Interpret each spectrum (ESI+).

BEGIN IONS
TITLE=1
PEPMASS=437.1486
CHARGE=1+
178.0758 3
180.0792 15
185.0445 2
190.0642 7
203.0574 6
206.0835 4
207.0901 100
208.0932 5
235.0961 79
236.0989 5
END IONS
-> [M+H]+ of Losartan carboxylic acid (C22H21ClN6O2); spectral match. CCCCc1nc(Cl)c(C(=O)O)n1Cc1ccc(-c2ccccc2-c2nn[nH]n2)cc1. Class: Benzene and substituted derivatives. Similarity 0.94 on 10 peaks.
Fragment ions: 190.0642 = C14H8N+; 185.0445 = C9H5N4O+

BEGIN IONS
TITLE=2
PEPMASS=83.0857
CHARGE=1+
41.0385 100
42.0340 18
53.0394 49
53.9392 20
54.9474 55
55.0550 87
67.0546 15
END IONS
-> Composition C6H11+; not identified further.
Fragment ions: 67.0546 = C5H7+; 55.0550 = C4H7+; 53.0394 = C4H5+; 41.0385 = C3H5+

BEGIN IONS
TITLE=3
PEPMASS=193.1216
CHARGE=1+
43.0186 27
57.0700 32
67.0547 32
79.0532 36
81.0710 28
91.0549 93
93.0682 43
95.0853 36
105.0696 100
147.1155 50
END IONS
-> Composition C12H17O2+; not identified further.
Fragment ions: 147.1155 = C11H15+; 105.0696 = C8H9+; 95.0853 = C7H11+; 91.0549 = C7H7+; 79.0532 = C6H7+; 67.0547 = C5H7+; 57.0700 = C4H9+; 43.0186 = C2H3O+

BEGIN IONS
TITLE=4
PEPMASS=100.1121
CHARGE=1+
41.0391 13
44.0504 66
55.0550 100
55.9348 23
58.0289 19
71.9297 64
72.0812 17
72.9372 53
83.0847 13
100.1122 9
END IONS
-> Ion C6H14N+, likely [M+H]+ of C6H13N; structure open.
Fragment ions: 100.1122 = precursor; 83.0847 = C6H11+; 72.0812 = C4H10N+; 55.0550 = C4H7+; 44.0504 = C2H6N+; 41.0391 = C3H5+
Candidates for C6H13N [M+H]+, with the chance of each: CC1CCCCN1 (0.23); 4-Methylpiperidine, CC1CCNCC1 (0.06); Hexamethyleneimine, C1CCCNCC1 (0.05); Cyclohexylamine, NC1CCCCC1 (0.05); something else (0.61)

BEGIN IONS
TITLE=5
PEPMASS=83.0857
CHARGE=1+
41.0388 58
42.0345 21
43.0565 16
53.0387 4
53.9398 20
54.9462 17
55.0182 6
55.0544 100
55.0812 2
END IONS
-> Composition C6H11+; not identified further.
Fragment ions: 55.0544 = C4H7+; 53.0387 = C4H5+; 41.0388 = C3H5+

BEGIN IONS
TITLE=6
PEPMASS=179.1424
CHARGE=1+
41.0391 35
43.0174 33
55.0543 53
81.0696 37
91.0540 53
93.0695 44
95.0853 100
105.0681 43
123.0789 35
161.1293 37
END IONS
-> Ion C12H19O+, likely [M+H]+ of C12H18O; structure open.
Fragment ions: 123.0789 = C8H11O+; 95.0853 = C7H11+; 93.0695 = C7H9+; 91.0540 = C7H7+; 81.0696 = C6H9+; 55.0543 = C4H7+; 43.0174 = C2H3O+; 41.0391 = C3H5+

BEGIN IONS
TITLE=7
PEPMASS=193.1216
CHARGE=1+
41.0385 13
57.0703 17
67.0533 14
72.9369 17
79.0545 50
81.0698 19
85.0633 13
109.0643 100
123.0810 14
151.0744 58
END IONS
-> Composition C12H17O2+; not identified further.
Fragment ions: 151.0744 = C9H11O2+; 123.0810 = C8H11O+; 109.0643 = C7H9O+; 85.0633 = C5H9O+; 81.0698 = C6H9+; 79.0545 = C6H7+; 67.0533 = C5H7+; 57.0703 = C4H9+; 41.0385 = C3H5+

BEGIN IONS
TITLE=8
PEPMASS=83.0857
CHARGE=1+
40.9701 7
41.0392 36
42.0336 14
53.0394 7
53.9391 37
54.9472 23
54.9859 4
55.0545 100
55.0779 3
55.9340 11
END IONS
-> Composition C6H11+; not identified further.
Fragment ions: 55.0545 = C4H7+; 53.0394 = C4H5+; 41.0392 = C3H5+

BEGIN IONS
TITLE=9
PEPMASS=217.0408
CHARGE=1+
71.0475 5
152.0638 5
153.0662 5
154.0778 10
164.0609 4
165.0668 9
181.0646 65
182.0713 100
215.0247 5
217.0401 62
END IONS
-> Composition C13H10ClO+; not identified further.
Fragment ions: 217.0401 = precursor; 182.0713 = C13H10O+•; 181.0646 = C13H9O+

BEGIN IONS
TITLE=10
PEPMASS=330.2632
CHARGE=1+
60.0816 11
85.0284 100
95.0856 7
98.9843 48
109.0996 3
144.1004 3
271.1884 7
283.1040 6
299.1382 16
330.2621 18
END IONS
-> Lipid: CAR 11:0 (C18H35NO4, [M+H]+).
Fragment ions: 330.2621 = precursor; 271.1884 = C15H27O4+; 95.0856 = C7H11+; 85.0284 = C4H5O2+; 60.0816 = C3H10N+

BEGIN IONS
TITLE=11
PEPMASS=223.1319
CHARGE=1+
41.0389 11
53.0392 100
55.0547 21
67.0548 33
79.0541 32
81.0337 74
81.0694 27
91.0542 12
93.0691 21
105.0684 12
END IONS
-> Composition C13H19O3+; not identified further.
Fragment ions: 105.0684 = C8H9+; 93.0691 = C7H9+; 91.0542 = C7H7+; 81.0694 = C6H9+; 81.0337 = C5H5O+; 79.0541 = C6H7+; 67.0548 = C5H7+; 55.0547 = C4H7+; 53.0392 = C4H5+; 41.0389 = C3H5+

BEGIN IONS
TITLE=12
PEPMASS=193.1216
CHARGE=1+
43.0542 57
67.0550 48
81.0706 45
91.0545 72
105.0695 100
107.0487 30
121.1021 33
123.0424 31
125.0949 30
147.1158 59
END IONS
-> Composition C12H17O2+; not identified further.
Fragment ions: 147.1158 = C11H15+; 125.0949 = C8H13O+; 121.1021 = C9H13+; 107.0487 = C7H7O+; 105.0695 = C8H9+; 91.0545 = C7H7+; 81.0706 = C6H9+; 67.0550 = C5H7+; 43.0542 = C3H7+

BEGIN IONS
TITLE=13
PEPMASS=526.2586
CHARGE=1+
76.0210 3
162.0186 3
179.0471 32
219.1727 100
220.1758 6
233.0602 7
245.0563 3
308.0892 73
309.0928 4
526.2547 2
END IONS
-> Ion C25H40N3O7S+, likely [M+H]+ of C25H39N3O7S; structure open. Class: Carboxylic acids and derivatives.
Fragment ions: 526.2547 = precursor; 179.0471 = C5H11N2O3S+
Candidates for C25H39N3O7S [M+H]+, with the chance of each: CC(C)(C)c1cc(CSCC(NC(=O)CCC(N)C(=O)O)C(=O)NCC(=O)O)cc(C(C)(C)C)c1O (0.30); something else (0.70)

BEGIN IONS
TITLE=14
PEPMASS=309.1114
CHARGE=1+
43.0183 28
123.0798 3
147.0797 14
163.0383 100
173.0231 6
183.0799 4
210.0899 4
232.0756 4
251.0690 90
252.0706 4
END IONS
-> Ion C19H17O4+, likely [M+H]+ of C19H16O4; structure open. Class: Coumarins and derivatives.
Fragment ions: 251.0690 = C16H11O3+; 163.0383 = C9H7O3+; 147.0797 = C10H11O+; 43.0183 = C2H3O+

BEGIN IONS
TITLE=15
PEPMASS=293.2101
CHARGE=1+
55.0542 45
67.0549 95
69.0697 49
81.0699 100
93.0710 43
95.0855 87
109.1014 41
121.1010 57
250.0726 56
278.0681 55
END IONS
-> Composition C18H29O3+; not identified further.
Fragment ions: 121.1010 = C9H13+; 109.1014 = C8H13+; 95.0855 = C7H11+; 81.0699 = C6H9+; 69.0697 = C5H9+; 67.0549 = C5H7+; 55.0542 = C4H7+

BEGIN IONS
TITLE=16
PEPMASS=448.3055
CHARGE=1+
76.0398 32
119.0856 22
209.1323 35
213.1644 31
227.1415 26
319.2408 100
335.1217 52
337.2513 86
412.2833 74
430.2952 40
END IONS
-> Composition C26H42NO5+; not identified further. Class: Steroids and steroid derivatives.
Fragment ions: 430.2952 = C26H40NO4+; 412.2833 = C26H38NO3+; 337.2513 = C24H33O+; 319.2408 = C24H31+; 227.1415 = C16H19O+; 213.1644 = C16H21+; 209.1323 = C16H17+; 119.0856 = C9H11+; 76.0398 = C2H6NO2+

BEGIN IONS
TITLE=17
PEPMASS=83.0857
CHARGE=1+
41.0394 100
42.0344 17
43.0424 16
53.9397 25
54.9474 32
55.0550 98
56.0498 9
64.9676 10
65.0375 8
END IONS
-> Composition C6H11+; not identified further.
Fragment ions: 55.0550 = C4H7+; 41.0394 = C3H5+

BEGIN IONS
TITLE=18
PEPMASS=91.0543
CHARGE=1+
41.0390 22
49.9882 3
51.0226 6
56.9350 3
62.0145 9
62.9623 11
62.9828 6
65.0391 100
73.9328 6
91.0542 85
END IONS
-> Composition C7H7+; not identified further.
Fragment ions: 91.0542 = precursor; 65.0391 = C5H5+; 51.0226 = C4H3+; 41.0390 = C3H5+

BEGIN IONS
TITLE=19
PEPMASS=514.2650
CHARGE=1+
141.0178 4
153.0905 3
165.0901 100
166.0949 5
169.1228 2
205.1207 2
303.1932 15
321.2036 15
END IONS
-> Ion C25H40NO10+, likely [M+NH4]+ of C25H36O10; structure open.
Fragment ions: 321.2036 = C19H29O4+; 303.1932 = C19H27O3+; 165.0901 = C10H13O2+
Candidates for C25H36O10 [M+NH4]+, with the chance of each: alpha-CMBHC glucuronide, Cc1c(C)c2c(c(C)c1OC1OC(C(=O)O)C(O)C(O)C1O)CCC(C)(CCCC(C)C(=O)O)O2 (0.16); something else (0.84)

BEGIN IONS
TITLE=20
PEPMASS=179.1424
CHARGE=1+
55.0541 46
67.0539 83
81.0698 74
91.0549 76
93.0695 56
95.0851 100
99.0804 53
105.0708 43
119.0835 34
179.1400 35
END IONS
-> Composition C12H19O+; not identified further.
Fragment ions: 105.0708 = C8H9+; 99.0804 = C6H11O+; 95.0851 = C7H11+; 93.0695 = C7H9+; 91.0549 = C7H7+; 81.0698 = C6H9+; 67.0539 = C5H7+; 55.0541 = C4H7+

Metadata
Species: Homo sapiens
Instrument: 6545 Q-TOF LC/MS
Data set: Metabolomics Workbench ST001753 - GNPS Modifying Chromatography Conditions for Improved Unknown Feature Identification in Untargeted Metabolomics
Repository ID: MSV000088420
